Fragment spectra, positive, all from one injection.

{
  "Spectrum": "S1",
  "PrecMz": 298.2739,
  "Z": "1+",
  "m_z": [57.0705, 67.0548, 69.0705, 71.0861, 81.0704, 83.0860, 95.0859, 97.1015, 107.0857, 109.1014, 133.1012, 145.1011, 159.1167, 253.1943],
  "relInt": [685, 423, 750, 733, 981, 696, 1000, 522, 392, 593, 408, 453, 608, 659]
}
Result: The ion is C18H36NO2+. Another ion of the same compound would help confirm this. tR 7.5 min.
Annotated peaks: 109.1014 = C8H13+ (C10H23NO2 lost) | 107.0857 = C8H11+ (C10H25NO2 lost) | 97.1015 = C7H13+ | 95.0859 = C7H11+ | 83.0860 = C6H11+ | 81.0704 = C6H9+ | 71.0861 = C5H11+ | 69.0705 = C5H9+ | 67.0548 = C5H7+ | 57.0705 = C4H9+

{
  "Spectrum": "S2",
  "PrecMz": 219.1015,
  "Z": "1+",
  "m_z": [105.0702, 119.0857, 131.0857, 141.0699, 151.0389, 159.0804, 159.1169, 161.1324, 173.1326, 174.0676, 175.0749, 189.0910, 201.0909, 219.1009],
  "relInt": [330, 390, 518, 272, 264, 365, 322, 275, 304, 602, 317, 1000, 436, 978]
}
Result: The ion is C13H15O3+. tR 7.5 min.
Annotated peaks: 219.1009 = C13H15O3+ (precursor) | 201.0909 = C13H13O2+ (H2O lost) | 189.0910 = C12H13O2+ (CH2O lost) | 175.0749 = C11H11O2+ (C2H4O lost) | 174.0676 = C11H10O2+• | 159.0804 = C11H11O+ (C2H4O2 lost) | 151.0389 = C8H7O3+ (C5H8 lost) | 141.0699 = C11H9+ (C2H6O3 lost) | 119.0857 = C9H11+ (C4H4O3 lost) | 105.0702 = C8H9+ (C5H6O3 lost)
Candidates, with the chance of each: 6-(4-hydroxy-3-methoxyphenyl)hexa-3,5-dien-2-one, COc1cc(C=CC=CC(C)=O)ccc1O as [M+H]+ 0.08 | COc1cc(C2OCC3COCC32)ccc1O as [M+H-H2O]+ 0.07 | COc1ccc(C2OCC3COCC32)cc1O as [M+H-H2O]+ 0.06 | CC(=O)c1ccc2c(c1)C(O)C(C(C)(C)O)O2 as [M+H-H2O]+ 0.05 | other 0.74

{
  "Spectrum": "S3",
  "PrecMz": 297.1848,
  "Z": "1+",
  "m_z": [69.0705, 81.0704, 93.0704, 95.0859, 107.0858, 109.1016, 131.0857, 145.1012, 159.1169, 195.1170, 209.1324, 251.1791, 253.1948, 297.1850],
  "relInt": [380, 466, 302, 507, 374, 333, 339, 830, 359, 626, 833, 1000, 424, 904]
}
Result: The ion is C20H25O2+. tR 7.5 min.
Annotated peaks: 297.1850 = C20H25O2+ (precursor) | 253.1948 = C19H25+ (CO2 lost) | 251.1791 = C19H23+ (CH2O2 lost) | 209.1324 = C16H17+ (C4H8O2 lost) | 195.1170 = C15H15+ (C5H10O2 lost) | 109.1016 = C8H13+ (C12H12O2 lost) | 107.0858 = C8H11+ (C12H14O2 lost) | 95.0859 = C7H11+ | 93.0704 = C7H9+ | 81.0704 = C6H9+ | 69.0705 = C5H9+

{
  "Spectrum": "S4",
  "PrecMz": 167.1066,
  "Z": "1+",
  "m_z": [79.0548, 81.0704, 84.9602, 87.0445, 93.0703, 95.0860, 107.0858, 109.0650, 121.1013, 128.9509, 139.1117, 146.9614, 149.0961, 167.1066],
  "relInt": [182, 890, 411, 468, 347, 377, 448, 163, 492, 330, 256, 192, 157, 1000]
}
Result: The ion is C10H15O2+. tR 7.5 min.
Annotated peaks: 167.1066 = C10H15O2+ (precursor) | 139.1117 = C9H15O+ (CO lost) | 109.0650 = C7H9O+ (C3H6O lost) | 107.0858 = C8H11+ (C2H4O2 lost) | 95.0860 = C7H11+ (C3H4O2 lost) | 93.0703 = C7H9+ (C3H6O2 lost) | 87.0445 = C4H7O2+ (C6H8 lost) | 81.0704 = C6H9+ (C4H6O2 lost) | 79.0548 = C6H7+ (C4H8O2 lost)

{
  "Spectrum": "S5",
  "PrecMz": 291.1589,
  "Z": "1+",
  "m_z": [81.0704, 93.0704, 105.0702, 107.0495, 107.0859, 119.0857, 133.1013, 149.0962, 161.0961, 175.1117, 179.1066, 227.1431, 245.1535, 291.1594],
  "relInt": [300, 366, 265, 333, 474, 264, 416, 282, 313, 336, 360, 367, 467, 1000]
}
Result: The ion is C17H23O4+. tR 7.6 min.
Annotated peaks: 291.1594 = C17H23O4+ (precursor) | 245.1535 = C16H21O2+ (CH2O2 lost) | 227.1431 = C16H19O+ (CH2O2 + H2O lost) | 179.1066 = C11H15O2+ (C6H8O2 lost) | 175.1117 = C12H15O+ (C5H8O3 lost) | 161.0961 = C11H13O+ (C6H10O3 lost) | 119.0857 = C9H11+ (C8H12O4 lost) | 107.0859 = C8H11+ (C9H12O4 lost) | 107.0495 = C7H7O+ (C10H16O3 lost) | 105.0702 = C8H9+ (C9H14O4 lost) | 93.0704 = C7H9+ (C10H14O4 lost) | 81.0704 = C6H9+

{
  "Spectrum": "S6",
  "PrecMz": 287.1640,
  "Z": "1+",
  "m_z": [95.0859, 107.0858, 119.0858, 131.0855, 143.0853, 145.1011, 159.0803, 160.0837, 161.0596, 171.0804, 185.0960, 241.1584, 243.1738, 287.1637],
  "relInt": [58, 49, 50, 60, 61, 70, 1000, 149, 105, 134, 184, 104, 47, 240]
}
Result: The ion is C18H23O3+. Likely class: Prenol lipids. tR 7.6 min.
Annotated peaks: 287.1637 = C18H23O3+ (precursor) | 241.1584 = C17H21O+ (CH2O2 lost) | 185.0960 = C13H13O+ (C5H10O2 lost) | 171.0804 = C12H11O+ (C6H12O2 lost) | 161.0596 = C10H9O2+ (C8H14O lost) | 159.0803 = C11H11O+ (C7H12O2 lost) | 143.0853 = C11H11+ (C7H12O3 lost) | 119.0858 = C9H11+ (C9H12O3 lost) | 107.0858 = C8H11+ (C10H12O3 lost) | 95.0859 = C7H11+ (C11H12O3 lost)

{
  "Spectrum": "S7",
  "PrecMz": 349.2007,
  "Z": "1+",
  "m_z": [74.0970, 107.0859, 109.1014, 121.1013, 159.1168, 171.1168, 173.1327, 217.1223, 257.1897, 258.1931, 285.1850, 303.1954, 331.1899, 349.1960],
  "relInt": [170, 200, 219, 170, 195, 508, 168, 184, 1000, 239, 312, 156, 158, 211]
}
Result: C20H29O5+; most likely C20H28O5 as [M+H]+. No structure assigned. tR 7.6 min.
Annotated peaks: 303.1954 = C19H27O3+ (CH2O2 lost) | 285.1850 = C19H25O2+ (CH2O2 + H2O lost) | 257.1897 = C18H25O+ (C2H4O4 lost) | 217.1223 = C14H17O2+ (C6H12O3 lost) | 173.1327 = C13H17+ (C7H12O5 lost) | 171.1168 = C13H15+ (C7H14O5 lost) | 109.1014 = C8H13+ | 107.0859 = C8H11+
Candidates for C20H28O5 [M+H]+, with the chance of each: Gibberellin A53, C=C1CC23CC1(O)CCC2C1(C)CCCC(C)(C(=O)O)C1C3C(=O)O 0.06 | Gibberellin A14, C=C1CC23CC1CCC2C1(C)CCC(O)C(C)(C(=O)O)C1C3C(=O)O 0.05 | other 0.89

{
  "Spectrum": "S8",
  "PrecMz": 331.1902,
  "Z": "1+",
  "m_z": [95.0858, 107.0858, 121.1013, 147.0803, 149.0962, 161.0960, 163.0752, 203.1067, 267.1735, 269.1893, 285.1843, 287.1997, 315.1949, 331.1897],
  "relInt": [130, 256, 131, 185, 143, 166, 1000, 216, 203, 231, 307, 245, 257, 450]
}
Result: The ion is C20H27O4+. tR 7.6 min.
Annotated peaks: 331.1897 = C20H27O4+ (precursor) | 203.1067 = C13H15O2+ (C7H12O2 lost) | 163.0752 = C10H11O2+ (C10H16O2 lost) | 161.0960 = C11H13O+ (C9H14O3 lost) | 107.0858 = C8H11+ | 95.0858 = C7H11+

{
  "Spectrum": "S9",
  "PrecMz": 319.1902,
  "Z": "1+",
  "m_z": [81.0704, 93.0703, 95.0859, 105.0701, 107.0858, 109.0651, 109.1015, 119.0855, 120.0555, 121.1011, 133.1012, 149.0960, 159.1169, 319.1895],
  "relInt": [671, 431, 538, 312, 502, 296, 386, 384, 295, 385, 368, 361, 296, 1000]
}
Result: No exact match. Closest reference: FA 18:4;O ([M+H-H2O]+ 275.2006), shifted by +43.9898 (+CO2). Ion formula C19H27O4+. The scaffold is a hypothesis. tR 7.6 min.
Annotated peaks: 319.1895 = C19H27O4+ (precursor) | 119.0855 = C9H11+ | 109.1015 = C8H13+ | 109.0651 = C7H9O+ | 107.0858 = C8H11+ | 105.0701 = C8H9+ | 95.0859 = C7H11+ | 93.0703 = C7H9+ | 81.0704 = C6H9+

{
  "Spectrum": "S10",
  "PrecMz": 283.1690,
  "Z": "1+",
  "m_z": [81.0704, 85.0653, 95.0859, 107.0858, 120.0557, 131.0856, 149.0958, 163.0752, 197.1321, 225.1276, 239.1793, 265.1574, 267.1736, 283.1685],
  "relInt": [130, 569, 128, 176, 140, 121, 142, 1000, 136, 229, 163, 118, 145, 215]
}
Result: The ion is C19H23O2+. tR 7.6 min.
Annotated peaks: 283.1685 = C19H23O2+ (precursor) | 239.1793 = C18H23+ (CO2 lost) | 225.1276 = C16H17O+ (C3H6O lost) | 197.1321 = C15H17+ (C4H6O2 lost) | 163.0752 = C10H11O2+ (C9H12 lost) | 107.0858 = C8H11+ (C11H12O2 lost) | 95.0859 = C7H11+ (C12H12O2 lost) | 85.0653 = C5H9O+ (C14H14O lost) | 81.0704 = C6H9+

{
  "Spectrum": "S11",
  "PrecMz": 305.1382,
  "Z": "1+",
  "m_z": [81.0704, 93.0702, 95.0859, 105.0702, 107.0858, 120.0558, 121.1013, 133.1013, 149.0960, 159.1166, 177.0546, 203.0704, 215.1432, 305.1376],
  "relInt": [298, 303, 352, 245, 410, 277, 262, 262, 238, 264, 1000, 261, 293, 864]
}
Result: The ion is C17H21O5+. tR 7.6 min.
Annotated peaks: 305.1376 = C17H21O5+ (precursor) | 215.1432 = C15H19O+ (C2H2O4 lost) | 203.0704 = C12H11O3+ (C5H10O2 lost) | 177.0546 = C10H9O3+ (C7H12O2 lost) | 107.0858 = C8H11+ (C9H10O5 lost) | 105.0702 = C8H9+ | 95.0859 = C7H11+ | 93.0702 = C7H9+ | 81.0704 = C6H9+

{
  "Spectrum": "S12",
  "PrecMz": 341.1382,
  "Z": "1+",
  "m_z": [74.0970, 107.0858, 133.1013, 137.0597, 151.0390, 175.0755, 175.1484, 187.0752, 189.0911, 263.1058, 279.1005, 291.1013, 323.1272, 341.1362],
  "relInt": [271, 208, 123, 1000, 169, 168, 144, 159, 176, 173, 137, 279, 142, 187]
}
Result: The ion is C20H21O5+. tR 7.6 min.
Annotated peaks: 341.1362 = C20H21O5+ (precursor) | 291.1013 = C19H15O3+ (CH6O2 lost) | 189.0911 = C12H13O2+ (C8H8O3 lost) | 187.0752 = C12H11O2+ (C8H10O3 lost) | 175.0755 = C11H11O2+ (C9H10O3 lost) | 151.0390 = C8H7O3+ (C12H14O2 lost) | 137.0597 = C8H9O2+ | 107.0858 = C8H11+

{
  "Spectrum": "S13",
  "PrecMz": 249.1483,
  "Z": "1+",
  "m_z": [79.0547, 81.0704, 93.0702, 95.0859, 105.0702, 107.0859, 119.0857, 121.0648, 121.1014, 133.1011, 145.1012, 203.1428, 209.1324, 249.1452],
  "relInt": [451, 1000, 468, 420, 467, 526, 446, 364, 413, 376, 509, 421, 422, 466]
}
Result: The ion is C15H21O3+. tR 7.6 min.
Annotated peaks: 203.1428 = C14H19O+ (CH2O2 lost) | 121.0648 = C8H9O+ (C7H12O2 lost) | 119.0857 = C9H11+ (C6H10O3 lost) | 107.0859 = C8H11+ (C7H10O3 lost) | 105.0702 = C8H9+ (C7H12O3 lost) | 95.0859 = C7H11+ (C8H10O3 lost) | 93.0702 = C7H9+ (C8H12O3 lost) | 81.0704 = C6H9+ (C9H12O3 lost) | 79.0547 = C6H7+ (C9H14O3 lost)

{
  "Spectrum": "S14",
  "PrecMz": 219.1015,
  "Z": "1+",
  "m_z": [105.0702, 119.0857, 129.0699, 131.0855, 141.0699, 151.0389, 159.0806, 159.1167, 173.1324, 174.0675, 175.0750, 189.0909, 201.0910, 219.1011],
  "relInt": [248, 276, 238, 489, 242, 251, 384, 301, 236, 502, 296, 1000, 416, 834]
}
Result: The ion is C13H15O3+. tR 7.6 min.
Annotated peaks: 219.1011 = C13H15O3+ (precursor) | 201.0910 = C13H13O2+ (H2O lost) | 189.0909 = C12H13O2+ (CH2O lost) | 175.0750 = C11H11O2+ (C2H4O lost) | 174.0675 = C11H10O2+• | 159.0806 = C11H11O+ (C2H4O2 lost) | 151.0389 = C8H7O3+ (C5H8 lost) | 141.0699 = C11H9+ (C2H6O3 lost) | 129.0699 = C10H9+ (C3H6O3 lost) | 119.0857 = C9H11+ (C4H4O3 lost) | 105.0702 = C8H9+ (C5H6O3 lost)

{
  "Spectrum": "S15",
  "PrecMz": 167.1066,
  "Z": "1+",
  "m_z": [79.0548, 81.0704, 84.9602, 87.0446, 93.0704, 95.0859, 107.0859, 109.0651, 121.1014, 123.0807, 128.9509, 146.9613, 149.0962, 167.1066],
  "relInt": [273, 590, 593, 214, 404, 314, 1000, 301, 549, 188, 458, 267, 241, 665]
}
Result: C10H15O2+; most likely C10H14O2 as [M+H]+. No structure assigned. tR 7.6 min.
Annotated peaks: 167.1066 = C10H15O2+ (precursor) | 109.0651 = C7H9O+ (C3H6O lost) | 107.0859 = C8H11+ (C2H4O2 lost) | 95.0859 = C7H11+ (C3H4O2 lost) | 93.0704 = C7H9+ (C3H6O2 lost) | 87.0446 = C4H7O2+ (C6H8 lost) | 81.0704 = C6H9+ (C4H6O2 lost) | 79.0548 = C6H7+ (C4H8O2 lost)

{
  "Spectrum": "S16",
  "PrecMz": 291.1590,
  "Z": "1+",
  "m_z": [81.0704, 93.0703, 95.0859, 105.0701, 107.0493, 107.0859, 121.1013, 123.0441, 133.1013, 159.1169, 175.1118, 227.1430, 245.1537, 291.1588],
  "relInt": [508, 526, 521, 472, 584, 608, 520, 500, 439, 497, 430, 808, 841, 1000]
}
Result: Level 3: related to the [M+H]+ ion of 7alpha-Hydroxydehydrocostus lactone, C=C1CCC2(O)C(=C)C(=O)OC2C2C(=C)CCC12, with +C2H4O (+44.0262 Da). So [M+H]+ of C17H22O4. The link is tentative. tR 7.6 min.
Annotated peaks: 291.1588 = C17H23O4+ (precursor) | 245.1537 = C16H21O2+ (CH2O2 lost) | 227.1430 = C16H19O+ (CH2O2 + H2O lost) | 175.1118 = C12H15O+ (C5H8O3 lost) | 107.0859 = C8H11+ (C9H12O4 lost) | 105.0701 = C8H9+ (C9H14O4 lost) | 95.0859 = C7H11+ (C10H12O4 lost) | 93.0703 = C7H9+ (C10H14O4 lost) | 81.0704 = C6H9+

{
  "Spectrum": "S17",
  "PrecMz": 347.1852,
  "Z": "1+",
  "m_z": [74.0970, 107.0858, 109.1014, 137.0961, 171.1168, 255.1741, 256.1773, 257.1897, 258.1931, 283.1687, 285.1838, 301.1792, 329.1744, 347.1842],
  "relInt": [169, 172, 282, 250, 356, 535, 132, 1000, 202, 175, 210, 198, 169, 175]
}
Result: The ion is C20H27O5+. tR 7.7 min.
Annotated peaks: 347.1842 = C20H27O5+ (precursor) | 329.1744 = C20H25O4+ (H2O lost) | 257.1897 = C18H25O+ (C2H2O4 lost) | 255.1741 = C18H23O+ (C2H4O4 lost) | 171.1168 = C13H15+ (C7H12O5 lost) | 137.0961 = C9H13O+ | 109.1014 = C8H13+ | 107.0858 = C8H11+

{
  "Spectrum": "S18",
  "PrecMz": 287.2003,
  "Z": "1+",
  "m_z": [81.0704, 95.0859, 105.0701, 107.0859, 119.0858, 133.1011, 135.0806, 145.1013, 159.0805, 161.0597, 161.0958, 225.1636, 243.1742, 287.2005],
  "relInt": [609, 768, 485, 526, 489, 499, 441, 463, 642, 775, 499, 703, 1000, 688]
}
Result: The ion is C19H27O2+. tR 7.7 min.
Annotated peaks: 287.2005 = C19H27O2+ (precursor) | 243.1742 = C17H23O+ (C2H4O lost) | 225.1636 = C17H21+ (C2H6O2 lost) | 161.0958 = C11H13O+ (C8H14O lost) | 161.0597 = C10H9O2+ (C9H18 lost) | 159.0805 = C11H11O+ (C8H16O lost) | 119.0858 = C9H11+ (C10H16O2 lost) | 107.0859 = C8H11+ (C11H16O2 lost) | 105.0701 = C8H9+ (C11H18O2 lost) | 95.0859 = C7H11+ (C12H16O2 lost) | 81.0704 = C6H9+

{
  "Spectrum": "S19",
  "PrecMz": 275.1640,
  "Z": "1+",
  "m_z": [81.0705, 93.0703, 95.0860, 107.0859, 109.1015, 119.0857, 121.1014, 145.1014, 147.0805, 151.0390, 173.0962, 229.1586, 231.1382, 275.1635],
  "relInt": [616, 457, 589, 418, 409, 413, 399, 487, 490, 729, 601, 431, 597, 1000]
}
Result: Level 3: related to the [M+H]+ ion of parthenolide, C=C1C(=O)OC2C1CCC(C)=CCCC1(C)OC21, with +C2H2 (+26.0157 Da). Formula C17H22O3, [M+H]+. The formula is firmer than the structure. tR 7.7 min.
Annotated peaks: 275.1635 = C17H23O3+ (precursor) | 231.1382 = C15H19O2+ (C2H4O lost) | 229.1586 = C16H21O+ (CH2O2 lost) | 173.0962 = C12H13O+ (C5H10O2 lost) | 119.0857 = C9H11+ (C8H12O3 lost) | 109.1015 = C8H13+ (C9H10O3 lost) | 107.0859 = C8H11+ (C9H12O3 lost) | 95.0860 = C7H11+ (C10H12O3 lost) | 93.0703 = C7H9+ (C10H14O3 lost) | 81.0705 = C6H9+ (C11H14O3 lost)

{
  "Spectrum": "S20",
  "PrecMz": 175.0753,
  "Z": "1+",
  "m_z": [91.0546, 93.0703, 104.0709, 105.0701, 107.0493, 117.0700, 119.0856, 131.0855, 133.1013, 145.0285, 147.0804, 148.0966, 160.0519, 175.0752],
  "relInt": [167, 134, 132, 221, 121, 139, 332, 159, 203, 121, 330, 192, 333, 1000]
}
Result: The ion is C11H11O2+. tR 7.7 min.
Annotated peaks: 175.0752 = C11H11O2+ (precursor) | 160.0519 = C10H8O2+• | 145.0285 = C9H5O2+ (C2H6 lost) | 119.0856 = C9H11+ (C2O2 lost) | 117.0700 = C9H9+ (C2H2O2 lost) | 107.0493 = C7H7O+ (C4H4O lost) | 105.0701 = C8H9+ (C3H2O2 lost) | 93.0703 = C7H9+ (C4H2O2 lost) | 91.0546 = C7H7+ (C4H4O2 lost)

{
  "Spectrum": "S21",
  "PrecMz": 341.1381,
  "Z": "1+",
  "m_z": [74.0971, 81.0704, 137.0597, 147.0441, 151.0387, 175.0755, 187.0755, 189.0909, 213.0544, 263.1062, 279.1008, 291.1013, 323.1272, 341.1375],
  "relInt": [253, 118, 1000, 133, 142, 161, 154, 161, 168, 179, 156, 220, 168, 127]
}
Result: The ion is C20H21O5+. tR 7.7 min.
Annotated peaks: 341.1375 = C20H21O5+ (precursor) | 291.1013 = C19H15O3+ (CH6O2 lost) | 213.0544 = C13H9O3+ (C7H12O2 lost) | 189.0909 = C12H13O2+ (C8H8O3 lost) | 187.0755 = C12H11O2+ (C8H10O3 lost) | 175.0755 = C11H11O2+ (C9H10O3 lost) | 151.0387 = C8H7O3+ (C12H14O2 lost) | 147.0441 = C9H7O2+ (C11H14O3 lost) | 137.0597 = C8H9O2+ | 81.0704 = C6H9+

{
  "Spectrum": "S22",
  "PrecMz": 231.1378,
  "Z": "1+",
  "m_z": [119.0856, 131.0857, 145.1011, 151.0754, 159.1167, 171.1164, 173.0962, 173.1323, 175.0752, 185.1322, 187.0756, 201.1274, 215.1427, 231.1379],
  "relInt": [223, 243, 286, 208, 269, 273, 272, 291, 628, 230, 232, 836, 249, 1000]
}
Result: The ion is C15H19O2+. tR 7.7 min.
Annotated peaks: 231.1379 = C15H19O2+ (precursor) | 201.1274 = C14H17O+ (CH2O lost) | 187.0756 = C12H11O2+ (C3H8 lost) | 185.1322 = C14H17+ (CH2O2 lost) | 175.0752 = C11H11O2+ (C4H8 lost) | 173.1323 = C13H17+ (C2H2O2 lost) | 173.0962 = C12H13O+ (C3H6O lost) | 171.1164 = C13H15+ (C2H4O2 lost) | 151.0754 = C9H11O2+ (C6H8 lost) | 119.0856 = C9H11+ (C6H8O2 lost)

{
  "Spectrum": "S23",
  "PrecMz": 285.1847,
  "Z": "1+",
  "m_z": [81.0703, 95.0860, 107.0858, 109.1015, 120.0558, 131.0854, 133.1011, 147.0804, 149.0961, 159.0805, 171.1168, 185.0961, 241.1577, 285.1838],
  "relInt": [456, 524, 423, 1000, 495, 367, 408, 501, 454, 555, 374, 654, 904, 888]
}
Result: The ion is C19H25O2+. tR 7.7 min.
Annotated peaks: 285.1838 = C19H25O2+ (precursor) | 185.0961 = C13H13O+ (C6H12O lost) | 171.1168 = C13H15+ (C6H10O2 lost) | 159.0805 = C11H11O+ (C8H14O lost) | 109.1015 = C8H13+ (C11H12O2 lost) | 107.0858 = C8H11+ (C11H14O2 lost) | 95.0860 = C7H11+ (C12H14O2 lost) | 81.0703 = C6H9+

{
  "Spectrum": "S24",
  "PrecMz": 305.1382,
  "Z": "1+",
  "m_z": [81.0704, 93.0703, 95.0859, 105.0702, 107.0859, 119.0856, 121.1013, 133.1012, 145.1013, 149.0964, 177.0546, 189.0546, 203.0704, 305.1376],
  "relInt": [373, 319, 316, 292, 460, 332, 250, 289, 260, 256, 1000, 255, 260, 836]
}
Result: The ion is C17H21O5+. tR 7.7 min.
Annotated peaks: 305.1376 = C17H21O5+ (precursor) | 203.0704 = C12H11O3+ (C5H10O2 lost) | 189.0546 = C11H9O3+ (C6H12O2 lost) | 177.0546 = C10H9O3+ (C7H12O2 lost) | 119.0856 = C9H11+ (C8H10O5 lost) | 107.0859 = C8H11+ (C9H10O5 lost) | 105.0702 = C8H9+ | 95.0859 = C7H11+ | 93.0703 = C7H9+ | 81.0704 = C6H9+

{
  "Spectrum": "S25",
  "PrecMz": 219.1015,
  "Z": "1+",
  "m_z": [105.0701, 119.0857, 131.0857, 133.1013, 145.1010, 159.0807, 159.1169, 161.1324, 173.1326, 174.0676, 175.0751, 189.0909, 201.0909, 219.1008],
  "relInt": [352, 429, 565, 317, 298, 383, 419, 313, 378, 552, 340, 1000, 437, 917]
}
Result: The ion is C13H15O3+. tR 7.7 min.
Annotated peaks: 219.1008 = C13H15O3+ (precursor) | 201.0909 = C13H13O2+ (H2O lost) | 189.0909 = C12H13O2+ (CH2O lost) | 175.0751 = C11H11O2+ (C2H4O lost) | 174.0676 = C11H10O2+• | 159.0807 = C11H11O+ (C2H4O2 lost) | 119.0857 = C9H11+ (C4H4O3 lost) | 105.0701 = C8H9+ (C5H6O3 lost)
Candidates, with the chance of each: 6-(4-hydroxy-3-methoxyphenyl)hexa-3,5-dien-2-one, COc1cc(C=CC=CC(C)=O)ccc1O as [M+H]+ 0.19 | COc1cc(C2OCC3COCC32)ccc1O as [M+H-H2O]+ 0.14 | COc1ccc(C2OCC3COCC32)cc1O as [M+H-H2O]+ 0.09 | CC(=O)c1ccc2c(c1)C(O)C(C(C)(C)O)O2 as [M+H-H2O]+ 0.08 | COc1cc(C23COCC2COC3)ccc1O as [M+H-H2O]+ 0.03 | other 0.47

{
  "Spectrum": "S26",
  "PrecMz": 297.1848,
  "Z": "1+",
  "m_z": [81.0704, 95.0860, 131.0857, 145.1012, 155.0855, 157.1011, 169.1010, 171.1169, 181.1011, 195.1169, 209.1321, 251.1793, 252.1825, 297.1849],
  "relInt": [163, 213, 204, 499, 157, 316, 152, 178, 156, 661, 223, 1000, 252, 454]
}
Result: The ion is C20H25O2+. tR 7.7 min.
Annotated peaks: 297.1849 = C20H25O2+ (precursor) | 251.1793 = C19H23+ (CH2O2 lost) | 209.1321 = C16H17+ (C4H8O2 lost) | 195.1169 = C15H15+ (C5H10O2 lost) | 181.1011 = C14H13+ (C6H12O2 lost) | 171.1169 = C13H15+ (C7H10O2 lost) | 169.1010 = C13H13+ (C7H12O2 lost) | 157.1011 = C12H13+ (C8H12O2 lost) | 155.0855 = C12H11+ (C8H14O2 lost) | 95.0860 = C7H11+ | 81.0704 = C6H9+

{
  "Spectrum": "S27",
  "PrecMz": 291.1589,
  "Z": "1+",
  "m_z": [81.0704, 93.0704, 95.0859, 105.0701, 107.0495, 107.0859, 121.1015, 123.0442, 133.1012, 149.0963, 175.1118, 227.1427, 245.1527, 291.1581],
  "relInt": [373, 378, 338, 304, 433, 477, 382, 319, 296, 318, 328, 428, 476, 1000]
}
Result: The ion is C17H23O4+. tR 7.7 min.
Annotated peaks: 291.1581 = C17H23O4+ (precursor) | 227.1427 = C16H19O+ (CH2O2 + H2O lost) | 175.1118 = C12H15O+ (C5H8O3 lost) | 123.0442 = C7H7O2+ (C10H16O2 lost) | 107.0859 = C8H11+ (C9H12O4 lost) | 107.0495 = C7H7O+ (C10H16O3 lost) | 105.0701 = C8H9+ (C9H14O4 lost) | 95.0859 = C7H11+ (C10H12O4 lost) | 93.0704 = C7H9+ (C10H14O4 lost) | 81.0704 = C6H9+

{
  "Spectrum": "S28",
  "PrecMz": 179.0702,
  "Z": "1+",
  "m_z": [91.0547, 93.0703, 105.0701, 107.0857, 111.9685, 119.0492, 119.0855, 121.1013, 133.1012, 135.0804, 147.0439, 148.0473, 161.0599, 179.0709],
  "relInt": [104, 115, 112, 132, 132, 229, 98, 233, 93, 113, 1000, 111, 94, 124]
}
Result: The ion is C10H11O3+. tR 7.7 min.
Annotated peaks: 179.0709 = C10H11O3+ (precursor) | 161.0599 = C10H9O2+ (H2O lost) | 147.0439 = C9H7O2+ (CH4O lost) | 119.0492 = C8H7O+ (C2H4O2 lost) | 107.0857 = C8H11+ (C2O3 lost) | 105.0701 = C8H9+ (C2H2O3 lost) | 93.0703 = C7H9+ (C3H2O3 lost) | 91.0547 = C7H7+ (C3H4O3 lost)

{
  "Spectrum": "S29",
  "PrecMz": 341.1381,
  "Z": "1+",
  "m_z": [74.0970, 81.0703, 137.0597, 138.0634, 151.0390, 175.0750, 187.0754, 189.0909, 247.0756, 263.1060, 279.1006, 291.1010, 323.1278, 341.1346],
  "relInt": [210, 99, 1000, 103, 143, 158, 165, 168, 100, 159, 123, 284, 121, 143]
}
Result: The ion is C20H21O5+. tR 7.8 min.
Annotated peaks: 323.1278 = C20H19O4+ (H2O lost) | 247.0756 = C17H11O2+ (C3H10O3 lost) | 189.0909 = C12H13O2+ (C8H8O3 lost) | 187.0754 = C12H11O2+ (C8H10O3 lost) | 175.0750 = C11H11O2+ (C9H10O3 lost) | 151.0390 = C8H7O3+ (C12H14O2 lost) | 137.0597 = C8H9O2+ | 81.0703 = C6H9+
Candidates, with the chance of each: pinoresinol, COc1cc(C2OCC3C(c4ccc(O)c(OC)c4)OCC23)ccc1O as [M+H-H2O]+ 0.23 | COc1cc(C2OCC3C(c4ccc5c(c4)CO5)OCC23)ccc1O as [M+H]+ 0.03 | other 0.74

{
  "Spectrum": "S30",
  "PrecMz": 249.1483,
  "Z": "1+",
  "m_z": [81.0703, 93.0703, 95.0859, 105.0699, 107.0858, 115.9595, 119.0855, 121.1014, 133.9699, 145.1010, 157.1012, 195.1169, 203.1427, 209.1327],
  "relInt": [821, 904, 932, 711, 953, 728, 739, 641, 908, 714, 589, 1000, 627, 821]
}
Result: The ion is C15H21O3+. tR 7.8 min.
Annotated peaks: 203.1427 = C14H19O+ (CH2O2 lost) | 195.1169 = C15H15+ (3 H2O lost) | 157.1012 = C12H13+ (C3H8O3 lost) | 119.0855 = C9H11+ (C6H10O3 lost) | 107.0858 = C8H11+ (C7H10O3 lost) | 105.0699 = C8H9+ (C7H12O3 lost) | 95.0859 = C7H11+ (C8H10O3 lost) | 93.0703 = C7H9+ (C8H12O3 lost) | 81.0703 = C6H9+ (C9H12O3 lost)

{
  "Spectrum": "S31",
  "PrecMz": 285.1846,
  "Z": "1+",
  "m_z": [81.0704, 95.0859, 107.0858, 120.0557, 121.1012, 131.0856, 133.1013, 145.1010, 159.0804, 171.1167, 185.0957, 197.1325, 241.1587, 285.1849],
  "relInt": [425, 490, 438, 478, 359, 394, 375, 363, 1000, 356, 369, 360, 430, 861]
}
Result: The ion is C19H25O2+. tR 7.8 min.
Annotated peaks: 285.1849 = C19H25O2+ (precursor) | 241.1587 = C17H21O+ (C2H4O lost) | 197.1325 = C15H17+ (C4H8O2 lost) | 185.0957 = C13H13O+ (C6H12O lost) | 171.1167 = C13H15+ (C6H10O2 lost) | 159.0804 = C11H11O+ (C8H14O lost) | 107.0858 = C8H11+ (C11H14O2 lost) | 95.0859 = C7H11+ (C12H14O2 lost) | 81.0704 = C6H9+

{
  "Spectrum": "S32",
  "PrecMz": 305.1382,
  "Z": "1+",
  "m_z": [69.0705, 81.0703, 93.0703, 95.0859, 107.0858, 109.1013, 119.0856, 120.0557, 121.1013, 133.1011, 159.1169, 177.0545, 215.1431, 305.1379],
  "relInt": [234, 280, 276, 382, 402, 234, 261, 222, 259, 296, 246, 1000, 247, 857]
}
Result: The ion is C17H21O5+. tR 7.8 min.
Annotated peaks: 305.1379 = C17H21O5+ (precursor) | 215.1431 = C15H19O+ (C2H2O4 lost) | 177.0545 = C10H9O3+ (C7H12O2 lost) | 119.0856 = C9H11+ (C8H10O5 lost) | 109.1013 = C8H13+ (C9H8O5 lost) | 107.0858 = C8H11+ (C9H10O5 lost) | 95.0859 = C7H11+ | 93.0703 = C7H9+ | 81.0703 = C6H9+ | 69.0705 = C5H9+

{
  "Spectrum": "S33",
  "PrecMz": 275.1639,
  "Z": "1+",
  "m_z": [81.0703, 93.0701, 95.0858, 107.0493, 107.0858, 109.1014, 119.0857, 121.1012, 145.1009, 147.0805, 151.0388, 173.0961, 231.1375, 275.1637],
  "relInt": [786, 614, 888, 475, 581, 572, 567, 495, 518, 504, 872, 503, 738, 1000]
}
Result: The ion is C17H23O3+. tR 7.8 min.
Annotated peaks: 275.1637 = C17H23O3+ (precursor) | 173.0961 = C12H13O+ (C5H10O2 lost) | 151.0388 = C8H7O3+ (C9H16 lost) | 119.0857 = C9H11+ (C8H12O3 lost) | 109.1014 = C8H13+ (C9H10O3 lost) | 107.0858 = C8H11+ (C9H12O3 lost) | 107.0493 = C7H7O+ (C10H16O2 lost) | 95.0858 = C7H11+ (C10H12O3 lost) | 93.0701 = C7H9+ (C10H14O3 lost) | 81.0703 = C6H9+ (C11H14O3 lost)

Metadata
Source given for the study: environmental samples
MS platform: Q Exactive HF
Preparation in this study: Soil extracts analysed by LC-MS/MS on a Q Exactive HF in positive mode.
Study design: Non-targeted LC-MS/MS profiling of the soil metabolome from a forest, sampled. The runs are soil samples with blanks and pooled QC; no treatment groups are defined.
Method: positive mode LC-MS/MS, Q Exactive HF
Setting: forest
Material: forest soil
Project: Tuebingen Forest Soil Meta-Metabolome
Keywords: Soil, Meta-Metabolome
